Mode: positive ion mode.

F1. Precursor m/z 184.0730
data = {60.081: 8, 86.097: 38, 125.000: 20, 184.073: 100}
[M]+, C5H15NO4P, C[N+](C)(C)CCOP(=O)(O)O, Phosphocholine [level 2]. Observed at 1.4 min. Collision energy 30.
Peak formulas, by exact mass: m/z 60.081 C3H10N+ protonated trimethylamine; m/z 86.097 C5H12N+; m/z 125.000 C2H6O4P+; m/z 184.073 precursor

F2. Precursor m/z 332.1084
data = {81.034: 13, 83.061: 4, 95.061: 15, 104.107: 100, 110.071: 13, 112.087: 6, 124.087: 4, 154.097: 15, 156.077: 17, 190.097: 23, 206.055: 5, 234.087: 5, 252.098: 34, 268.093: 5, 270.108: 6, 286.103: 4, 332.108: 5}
Best ion formula, uncertain: C12H18N3O8+. Observed at 1.4 min. Collision energy 30.
Peak formulas, by exact mass: m/z 81.034 C5H5O+; m/z 83.061 C4H7N2+; m/z 95.061 C5H7N2+; m/z 104.107 C5H14NO+; m/z 110.071 C5H8N3+; m/z 112.087 C5H10N3+; m/z 124.087 C6H10N3+; m/z 154.097 C7H12N3O+; m/z 156.077 C6H10N3O2+; m/z 190.097 C10H12N3O+; m/z 234.087 C11H12N3O3+; m/z 252.098 C11H14N3O4+; m/z 268.093 C11H14N3O5+; m/z 270.108 C11H16N3O5+; m/z 286.103 C11H16N3O6+; m/z 332.108 precursor

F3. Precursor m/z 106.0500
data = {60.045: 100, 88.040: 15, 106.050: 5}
C3H7NO3, seen as [M+H]+; assigned to SERINE, NC(CO)C(=O)O. Likely class: Carboxylic acids and derivatives. Observed at 1.4 min. Collision energy 30.
Structure candidates for C3H7NO3 [M+H]+, most likely first: SERINE, NC(CO)C(=O)O 92%; other 8%
Peak formulas, by exact mass: m/z 60.045 C2H6NO+; m/z 88.040 C3H6NO2+; m/z 106.050 precursor

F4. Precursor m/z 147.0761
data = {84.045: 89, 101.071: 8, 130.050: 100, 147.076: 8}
[M+H]+, C5H10N2O3, N=C(O)CCC(N)C(=O)O, Glutamine [level 2]. Observed at 1.4 min. Collision energy 30.
Peak formulas, by exact mass: m/z 84.045 C4H6NO+; m/z 101.071 C4H9N2O+; m/z 130.050 C5H8NO3+; m/z 147.076 precursor

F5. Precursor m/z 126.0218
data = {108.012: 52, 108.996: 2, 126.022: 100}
C2H7NO3S, seen as [M+H]+; assigned to Taurine, NCCS(=O)(=O)O. Observed at 1.4 min. Collision energy 30.
Structure candidates for C2H7NO3S [M+H]+, most likely first: Taurine, NCCS(=O)(=O)O 93%; other 7%
Peak formulas, by exact mass: m/z 108.012 C2H6NO2S+; m/z 108.996 C2H5O3S+; m/z 126.022 precursor

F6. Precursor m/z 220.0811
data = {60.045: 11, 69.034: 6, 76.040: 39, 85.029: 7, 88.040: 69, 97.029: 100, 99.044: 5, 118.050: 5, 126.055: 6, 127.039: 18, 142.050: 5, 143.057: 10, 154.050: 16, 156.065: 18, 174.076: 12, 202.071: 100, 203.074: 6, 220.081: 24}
The ion is C8H14NO6+. Observed at 1.4 min. Collision energy 30.
Peak formulas, by exact mass: m/z 60.045 C2H6NO+; m/z 69.034 C4H5O+; m/z 76.040 C2H6NO2+; m/z 85.029 C4H5O2+; m/z 88.040 C3H6NO2+; m/z 97.029 C5H5O2+; m/z 99.044 C5H7O2+; m/z 118.050 C4H8NO3+; m/z 126.055 C6H8NO2+; m/z 127.039 C6H7O3+; m/z 142.050 C6H8NO3+; m/z 154.050 C7H8NO3+; m/z 156.065 C7H10NO3+; m/z 174.076 C7H12NO4+; m/z 202.071 C8H12NO5+; m/z 220.081 precursor

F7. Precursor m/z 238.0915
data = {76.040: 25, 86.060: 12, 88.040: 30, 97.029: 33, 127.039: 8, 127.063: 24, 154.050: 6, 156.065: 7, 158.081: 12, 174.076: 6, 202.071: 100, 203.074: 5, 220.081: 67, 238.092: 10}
Likely formula C8H15NO7 ([M+H]+, ion C8H16NO7+). Observed at 1.4 min. Collision energy 30.
Peak formulas, by exact mass: m/z 76.040 C2H6NO2+; m/z 86.060 C4H8NO+; m/z 88.040 C3H6NO2+; m/z 97.029 C5H5O2+; m/z 127.039 C6H7O3+; m/z 154.050 C7H8NO3+; m/z 156.065 C7H10NO3+; m/z 158.081 C7H12NO3+; m/z 174.076 C7H12NO4+; m/z 202.071 C8H12NO5+; m/z 220.081 C8H14NO6+; m/z 238.092 precursor

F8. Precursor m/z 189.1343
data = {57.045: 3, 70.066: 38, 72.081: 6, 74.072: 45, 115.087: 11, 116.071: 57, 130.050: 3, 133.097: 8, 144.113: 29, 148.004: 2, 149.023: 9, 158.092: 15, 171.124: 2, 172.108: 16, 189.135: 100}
Likely formula C7H16N4O2 ([M+H]+, ion C7H17N4O2+). Likely class: Carboxylic acids and derivatives. Observed at 1.4 min. Collision energy 30.
Structure candidates for C7H16N4O2 [M+H]+, most likely first: Targinine, CNC(=N)NCCCC(N)C(=O)O 49%; other 51%
Peak formulas, by exact mass: m/z 57.045 C2H5N2+; m/z 70.066 C4H8N+; m/z 72.081 C4H10N+; m/z 115.087 C5H11N2O+; m/z 116.071 C5H10NO2+; m/z 133.097 C5H13N2O2+; m/z 144.113 C6H14N3O+; m/z 158.092 C6H12N3O2+; m/z 171.124 C7H15N4O+; m/z 172.108 C7H14N3O2+; m/z 189.135 precursor

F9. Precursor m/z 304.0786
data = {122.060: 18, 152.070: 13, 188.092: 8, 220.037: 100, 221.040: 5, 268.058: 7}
Likely formula C10H19NO7 ([M+K]+, ion C10H19KNO7+). Another ion of the same compound would help confirm this. Observed at 1.4 min. Collision energy 30.
Peak formulas, by exact mass: m/z 122.060 C7H8NO+; m/z 152.070 C8H10NO2+; m/z 188.092 C8H14NO4+; m/z 220.037 C9H11KNO3+; m/z 268.058 C10H15KNO5+

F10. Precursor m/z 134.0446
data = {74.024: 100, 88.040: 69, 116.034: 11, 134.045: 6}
The ion is C4H8NO4+. Observed at 1.4 min. Collision energy 30.
Peak formulas, by exact mass: m/z 74.024 C2H4NO2+; m/z 88.040 C3H6NO2+; m/z 116.034 C4H6NO3+; m/z 134.045 precursor

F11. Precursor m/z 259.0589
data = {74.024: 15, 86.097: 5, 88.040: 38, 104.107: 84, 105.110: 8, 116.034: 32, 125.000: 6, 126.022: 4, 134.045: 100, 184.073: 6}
Formula only (level 4): ion C6H15N2O7S+; adduct uncertain. Observed at 1.4 min. Collision energy 30.
Peak formulas, by exact mass: m/z 74.024 C2H4NO2+; m/z 86.097 C5H12N+; m/z 88.040 C3H6NO2+; m/z 104.107 C5H14NO+; m/z 116.034 C4H6NO3+; m/z 126.022 C2H8NO3S+; m/z 134.045 C4H8NO4+

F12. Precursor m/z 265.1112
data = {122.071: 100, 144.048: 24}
The ion is C12H17N4OS+. Observed at 1.4 min. Collision energy 30.
Peak formulas, by exact mass: m/z 122.071 C6H8N3+; m/z 144.048 C6H10NOS+

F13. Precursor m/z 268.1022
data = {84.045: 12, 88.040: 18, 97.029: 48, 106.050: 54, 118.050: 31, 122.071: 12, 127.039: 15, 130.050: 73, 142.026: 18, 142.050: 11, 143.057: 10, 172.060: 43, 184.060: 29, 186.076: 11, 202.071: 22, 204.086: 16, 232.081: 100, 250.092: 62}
Likely formula C9H17NO8 ([M+H]+, ion C9H18NO8+). Observed at 1.4 min. Collision energy 30.
Structure candidates for C9H17NO8 [M+H]+, most likely first: N-(1-Deoxy-1-fructosyl)serine, O=C(O)C(CO)NCC1(O)OC(CO)C(O)C1O 11%; other 89%
Peak formulas, by exact mass: m/z 84.045 C4H6NO+; m/z 88.040 C3H6NO2+; m/z 97.029 C5H5O2+; m/z 106.050 C3H8NO3+; m/z 118.050 C4H8NO3+; m/z 127.039 C6H7O3+; m/z 130.050 C5H8NO3+; m/z 142.026 C6H6O4+•; m/z 142.050 C6H8NO3+; m/z 172.060 C7H10NO4+; m/z 184.060 C8H10NO4+; m/z 186.076 C8H12NO4+; m/z 202.071 C8H12NO5+; m/z 204.086 C8H14NO5+; m/z 232.081 C9H14NO6+; m/z 250.092 C9H16NO7+

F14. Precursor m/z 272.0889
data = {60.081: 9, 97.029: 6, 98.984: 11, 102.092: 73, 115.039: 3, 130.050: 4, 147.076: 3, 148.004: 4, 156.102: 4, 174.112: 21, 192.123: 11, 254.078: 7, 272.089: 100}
The ion is C8H19NO7P+. Observed at 1.4 min. Collision energy 30.
Structure candidates for C8H19NO7P [M]+, most likely first: C[N+](C)(C)CC(O)C(=O)C(O)COP(=O)(O)O (in silico) 21%; other 79%
Peak formulas, by exact mass: m/z 60.081 C3H10N+; m/z 97.029 C5H5O2+; m/z 98.984 H4O4P+; m/z 102.092 C5H12NO+; m/z 115.039 C5H7O3+; m/z 130.050 C5H8NO3+; m/z 174.112 C8H16NO3+; m/z 192.123 C8H18NO4+; m/z 272.089 precursor

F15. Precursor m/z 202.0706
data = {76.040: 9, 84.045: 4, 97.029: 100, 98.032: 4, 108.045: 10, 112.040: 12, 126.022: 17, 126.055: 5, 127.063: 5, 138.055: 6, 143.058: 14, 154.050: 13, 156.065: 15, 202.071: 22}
The ion is C8H12NO5+. Observed at 1.5 min. Collision energy 30.
Peak formulas, by exact mass: m/z 76.040 C2H6NO2+; m/z 84.045 C4H6NO+; m/z 97.029 C5H5O2+; m/z 108.045 C6H6NO+; m/z 112.040 C5H6NO2+; m/z 126.055 C6H8NO2+; m/z 138.055 C7H8NO2+; m/z 154.050 C7H8NO3+; m/z 156.065 C7H10NO3+; m/z 202.071 precursor

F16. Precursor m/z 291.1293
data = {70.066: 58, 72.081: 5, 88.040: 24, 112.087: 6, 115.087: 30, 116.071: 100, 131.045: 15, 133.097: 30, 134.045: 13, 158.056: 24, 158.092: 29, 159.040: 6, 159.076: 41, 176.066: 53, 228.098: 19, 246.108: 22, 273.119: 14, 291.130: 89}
Argininosuccinic acid, C10H18N4O6, [M+H]+, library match (level 2). SMILES N=C(NCCCC(N)C(=O)O)NC(CC(=O)O)C(=O)O. Observed at 1.5 min. Collision energy 30.
Peak formulas, by exact mass: m/z 70.066 C4H8N+; m/z 72.081 C4H10N+; m/z 88.040 C3H6NO2+; m/z 112.087 C5H10N3+; m/z 115.087 C5H11N2O+; m/z 116.071 C5H10NO2+ (piece *CCCC(N)C(=O)O); m/z 131.045 C4H7N2O3+; m/z 133.097 C5H13N2O2+ (piece *NCCCC(N)C(=O)O); m/z 134.045 C4H8NO4+ (piece *NC(CC(=O)O)C(=O)O); m/z 158.056 C5H8N3O3+; m/z 159.076 C6H11N2O3+; m/z 176.066 C5H10N3O4+ (piece *NC(=N)NC(CC(=O)O)C(=O)O); m/z 228.098 C9H14N3O4+; m/z 246.108 C9H16N3O5+; m/z 291.130 precursor

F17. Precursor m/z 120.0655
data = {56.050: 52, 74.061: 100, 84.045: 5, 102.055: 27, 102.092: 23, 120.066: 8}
Likely formula C4H9NO3 ([M+H]+, ion C4H10NO3+). Observed at 1.5 min. Collision energy 30.
Structure candidates for C4H9NO3 [M+H]+, most likely first: threonine, CC(O)C(N)C(=O)O 16%; other 84%
Peak formulas, by exact mass: m/z 56.050 C3H6N+; m/z 74.061 C3H8NO+; m/z 84.045 C4H6NO+; m/z 102.055 C4H8NO2+; m/z 120.066 precursor

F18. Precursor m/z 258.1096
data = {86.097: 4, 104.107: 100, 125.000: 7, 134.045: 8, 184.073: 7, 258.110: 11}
Level 2: Glycero-3-phosphocholine | C8H20NO6P | [M+H]+ | C[N+](C)(C)CCOP(=O)([O-])OCC(O)CO. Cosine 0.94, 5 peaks. Observed at 1.5 min. Collision energy 30.
Peak formulas, by exact mass: m/z 86.097 C5H12N+; m/z 104.107 C5H14NO+; m/z 125.000 C2H6O4P+; m/z 184.073 C5H15NO4P+; m/z 258.110 precursor

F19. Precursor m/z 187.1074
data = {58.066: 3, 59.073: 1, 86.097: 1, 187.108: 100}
Likely formula C8H14N2O3 ([M+H]+, ion C8H15N2O3+). Observed at 1.5 min. Collision energy 30.
Peak formulas, by exact mass: m/z 58.066 C3H8N+; m/z 86.097 C5H12N+; m/z 187.108 precursor

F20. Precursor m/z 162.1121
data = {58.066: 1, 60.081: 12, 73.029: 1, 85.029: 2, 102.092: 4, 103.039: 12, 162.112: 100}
The ion is C7H16NO3+. Observed at 1.5 min. Collision energy 30.
Peak formulas, by exact mass: m/z 58.066 C3H8N+; m/z 60.081 C3H10N+; m/z 73.029 C3H5O2+; m/z 85.029 C4H5O2+; m/z 102.092 C5H12NO+; m/z 103.039 C4H7O3+; m/z 162.112 precursor

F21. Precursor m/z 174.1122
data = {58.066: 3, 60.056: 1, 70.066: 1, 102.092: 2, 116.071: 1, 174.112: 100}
The ion is C8H16NO3+. Observed at 1.5 min. Collision energy 30.
Peak formulas, by exact mass: m/z 58.066 C3H8N+; m/z 70.066 C4H8N+; m/z 102.092 C5H12NO+; m/z 116.071 C5H10NO2+; m/z 174.112 precursor

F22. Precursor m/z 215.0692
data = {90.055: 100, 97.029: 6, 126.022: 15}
Best ion formula, uncertain: C5H15N2O5S+. Observed at 1.5 min. Collision energy 30.
Peak formulas, by exact mass: m/z 90.055 C3H8NO2+; m/z 97.029 C5H5O2+; m/z 126.022 C2H8NO3S+

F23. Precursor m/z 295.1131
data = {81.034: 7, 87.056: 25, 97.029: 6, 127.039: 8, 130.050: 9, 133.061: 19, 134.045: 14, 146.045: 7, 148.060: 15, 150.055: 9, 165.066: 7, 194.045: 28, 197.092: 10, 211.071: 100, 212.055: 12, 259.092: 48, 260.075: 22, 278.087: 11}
Likely formula C10H18N2O8 ([M+H]+, ion C10H19N2O8+). Likely class: Carboxylic acids and derivatives. Observed at 1.5 min. Collision energy 30.
Structure candidates for C10H18N2O8 [M+H]+, most likely first: Fructose-asparagine, NC(=O)CC(NCC(=O)C(O)C(O)C(O)CO)C(=O)O 31%; NC(=O)CC(NCC1(O)OCC(O)C(O)C1O)C(=O)O 4%; NC(=O)CC(NC(C=O)C(O)C(O)C(O)CO)C(=O)O (in silico) 4%; other 61%
Peak formulas, by exact mass: m/z 81.034 C5H5O+; m/z 87.056 C3H7N2O+; m/z 97.029 C5H5O2+; m/z 127.039 C6H7O3+; m/z 130.050 C5H8NO3+; m/z 133.061 C4H9N2O3+; m/z 134.045 C4H8NO4+; m/z 146.045 C5H8NO4+; m/z 148.060 C5H10NO4+; m/z 150.055 C8H8NO2+; m/z 165.066 C8H9N2O2+; m/z 194.045 C9H8NO4+; m/z 197.092 C9H13N2O3+; m/z 211.071 C9H11N2O4+; m/z 212.055 C9H10NO5+; m/z 259.092 C10H15N2O6+; m/z 278.087 C10H16NO8+

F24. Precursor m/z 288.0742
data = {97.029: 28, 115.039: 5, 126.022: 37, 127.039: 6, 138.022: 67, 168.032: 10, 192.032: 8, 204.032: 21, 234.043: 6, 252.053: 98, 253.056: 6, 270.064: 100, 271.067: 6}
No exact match. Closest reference: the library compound, O=S(=O)(O)CCNCC(O)C(O)C(O)CO ([M+H]+ 260.0798), shifted by +27.9949 (+CO). Likely C8H17NO8S, observed as [M+H]+. The scaffold is a hypothesis. Observed at 1.5 min. Collision energy 30.
Peak formulas, by exact mass: m/z 97.029 C5H5O2+; m/z 126.022 C2H8NO3S+; m/z 127.039 C6H7O3+; m/z 138.022 C3H8NO3S+; m/z 168.032 C4H10NO4S+; m/z 192.032 C6H10NO4S+; m/z 204.032 C7H10NO4S+; m/z 234.043 C8H12NO5S+; m/z 252.053 C8H14NO6S+; m/z 270.064 C8H16NO7S+

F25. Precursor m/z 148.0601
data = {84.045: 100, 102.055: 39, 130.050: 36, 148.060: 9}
[M+H]+ of glutamic acid (C5H9NO4); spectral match. NC(CCC(=O)O)C(=O)O. Observed at 1.5 min. Collision energy 30.
Peak formulas, by exact mass: m/z 84.045 C4H6NO+; m/z 102.055 C4H8NO2+; m/z 130.050 C5H8NO3+; m/z 148.060 precursor

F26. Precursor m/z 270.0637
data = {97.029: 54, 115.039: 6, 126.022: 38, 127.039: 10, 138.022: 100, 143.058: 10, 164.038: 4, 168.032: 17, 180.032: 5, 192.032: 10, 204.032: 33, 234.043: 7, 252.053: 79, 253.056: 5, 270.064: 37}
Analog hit: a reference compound | O=C(O)C(O)C(O)C(O)C(O)CNCCS(=O)(=O)O | [M+H]+ | delta -34.0055 | -H2O2. So [M+H]+ of C8H15NO7S. The scaffold is a hypothesis. May be an in-source fragment of F24. Observed at 1.5 min. Collision energy 30.
Peak formulas, by exact mass: m/z 97.029 C5H5O2+; m/z 115.039 C5H7O3+; m/z 126.022 C2H8NO3S+; m/z 138.022 C3H8NO3S+; m/z 164.038 C5H10NO3S+; m/z 168.032 C4H10NO4S+; m/z 180.032 C5H10NO4S+; m/z 192.032 C6H10NO4S+; m/z 204.032 C7H10NO4S+; m/z 234.043 C8H12NO5S+; m/z 252.053 C8H14NO6S+; m/z 270.064 precursor

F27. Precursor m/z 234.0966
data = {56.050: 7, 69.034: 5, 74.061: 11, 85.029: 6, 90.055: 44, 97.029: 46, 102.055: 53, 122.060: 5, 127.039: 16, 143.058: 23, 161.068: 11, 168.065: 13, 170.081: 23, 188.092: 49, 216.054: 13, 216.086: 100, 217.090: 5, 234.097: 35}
The ion is C9H16NO6+. Observed at 1.5 min. Collision energy 30.
Peak formulas, by exact mass: m/z 56.050 C3H6N+; m/z 69.034 C4H5O+; m/z 74.061 C3H8NO+; m/z 85.029 C4H5O2+; m/z 90.055 C3H8NO2+; m/z 97.029 C5H5O2+; m/z 102.055 C4H8NO2+; m/z 122.060 C7H8NO+; m/z 127.039 C6H7O3+; m/z 168.065 C8H10NO3+; m/z 170.081 C8H12NO3+; m/z 188.092 C8H14NO4+; m/z 216.086 C9H14NO5+; m/z 234.097 precursor

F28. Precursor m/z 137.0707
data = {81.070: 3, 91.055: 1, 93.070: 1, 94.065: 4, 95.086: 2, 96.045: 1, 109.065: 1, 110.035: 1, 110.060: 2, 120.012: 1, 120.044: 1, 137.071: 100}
The ion is C7H9N2O+. Observed at 1.5 min. Collision energy 30.
Peak formulas, by exact mass: m/z 81.070 C6H9+; m/z 94.065 C6H8N+; m/z 96.045 C5H6NO+; m/z 110.060 C6H8NO+; m/z 120.044 C7H6NO+; m/z 137.071 precursor

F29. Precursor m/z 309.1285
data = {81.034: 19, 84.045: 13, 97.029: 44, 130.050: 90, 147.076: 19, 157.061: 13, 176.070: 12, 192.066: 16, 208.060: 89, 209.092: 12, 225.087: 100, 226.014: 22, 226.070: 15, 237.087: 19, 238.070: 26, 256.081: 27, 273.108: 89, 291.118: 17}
Likely formula C11H20N2O8 ([M+H]+, ion C11H21N2O8+). Observed at 1.5 min. Collision energy 30.
Structure candidates for C11H20N2O8 [M+H]+, most likely first: NC(=O)CCC(NCC(=O)C(O)C(O)C(O)CO)C(=O)O 45%; NC(=O)CCC(NC(C=O)C(O)C(O)C(O)CO)C(=O)O (in silico) 3%; other 52%
Peak formulas, by exact mass: m/z 81.034 C5H5O+; m/z 84.045 C4H6NO+; m/z 97.029 C5H5O2+; m/z 130.050 C5H8NO3+; m/z 147.076 C5H11N2O3+; m/z 157.061 C6H9N2O3+; m/z 176.070 C10H10NO2+; m/z 192.066 C10H10NO3+; m/z 208.060 C10H10NO4+; m/z 209.092 C10H13N2O3+; m/z 225.087 C10H13N2O4+; m/z 226.070 C10H12NO5+; m/z 237.087 C11H13N2O4+; m/z 238.070 C11H12NO5+; m/z 256.081 C11H14NO6+; m/z 273.108 C11H17N2O6+; m/z 291.118 C11H19N2O7+

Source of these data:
Organism or sample type: Mus musculus
MS platform: Thermo Q Exactive Orbitrap
Time: day 21 after surgery
Strain: C57BL/6
Method: positive mode
Treatment: unilateral ischemia-reperfusion (UIR)
Material: kidney
Data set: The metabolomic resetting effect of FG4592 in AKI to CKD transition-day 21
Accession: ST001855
